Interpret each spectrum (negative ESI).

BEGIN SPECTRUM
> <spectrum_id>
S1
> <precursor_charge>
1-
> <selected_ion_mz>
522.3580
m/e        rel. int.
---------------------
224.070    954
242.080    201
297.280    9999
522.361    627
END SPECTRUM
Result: Likely formula C26H54NO7P ([M-H]-, ion C26H53NO7P-). Class: Glycerophospholipids. Retention 264 s. Collision energy 27.5.
Peak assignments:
224.070 = C7H15NO5P-
297.280 = C19H37O2-
522.361 = precursor

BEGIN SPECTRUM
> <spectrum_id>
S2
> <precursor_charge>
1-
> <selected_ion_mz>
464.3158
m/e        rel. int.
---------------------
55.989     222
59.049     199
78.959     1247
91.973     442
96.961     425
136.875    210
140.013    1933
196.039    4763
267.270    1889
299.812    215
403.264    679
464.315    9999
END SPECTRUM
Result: Ion formula C23H47NO6P-; adduct and structure open. Class: Glycerophospholipids. Retention 264 s. Collision energy 27.5.
Peak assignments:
59.049 = C3H7O-
78.959 = O3P-
140.013 = C2H7NO4P-
196.039 = C5H11NO5P-
267.270 = C18H35O-
403.264 = C21H40O5P- (loss of C2H7NO)
464.315 = precursor

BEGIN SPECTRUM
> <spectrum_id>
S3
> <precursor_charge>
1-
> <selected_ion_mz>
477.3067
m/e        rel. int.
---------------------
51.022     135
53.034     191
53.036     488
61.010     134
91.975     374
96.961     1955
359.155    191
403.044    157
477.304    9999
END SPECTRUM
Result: No confident match or formula. Retention 280 s. Collision energy 27.5.

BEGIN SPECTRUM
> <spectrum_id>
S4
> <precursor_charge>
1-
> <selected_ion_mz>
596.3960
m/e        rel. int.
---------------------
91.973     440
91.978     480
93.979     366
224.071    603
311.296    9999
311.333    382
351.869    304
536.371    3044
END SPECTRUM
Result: [M+HCOO]- of LPC 20:0, C28H58NO7P (rule-based lipid annotation). Retention 285 s. Collision energy 27.5.
Peak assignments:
311.296 = C20H39O2-
536.371 = C27H55NO7P- (loss of C2H4O2)

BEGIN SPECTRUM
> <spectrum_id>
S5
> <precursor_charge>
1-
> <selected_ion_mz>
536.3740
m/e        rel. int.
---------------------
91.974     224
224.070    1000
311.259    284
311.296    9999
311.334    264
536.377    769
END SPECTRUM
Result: Likely formula C27H56NO7P ([M-H]-, ion C27H55NO7P-). Class: Glycerophospholipids. Retention 290 s. Collision energy 27.5.
Peak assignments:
224.070 = C7H15NO5P-
311.296 = C20H39O2-
536.377 = precursor
Candidates, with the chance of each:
CCCCCCCCCCCCCCCCCCCC(=O)OCC(O)COP(=O)(O)OCCN(C)C as [M-H]-, p=0.48
CCCCCCCCCCCCCCCCCCOC(=O)CC(O)COP(=O)(O)OCC[N+](C)(C)C as [M-H]-, p=0.04
not listed, p=0.48

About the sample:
Organism: Mus musculus
Acquired on: Thermo Q Exactive Orbitrap
Material: blood plasma
Treatment: dimethyl fumarate
Medium: control diet
Run details: chromatography: Reversed phase; Thermo Acclaim C30 (150 x 2.1mm,3um); diet: ctrl; sample source: Plasma
Data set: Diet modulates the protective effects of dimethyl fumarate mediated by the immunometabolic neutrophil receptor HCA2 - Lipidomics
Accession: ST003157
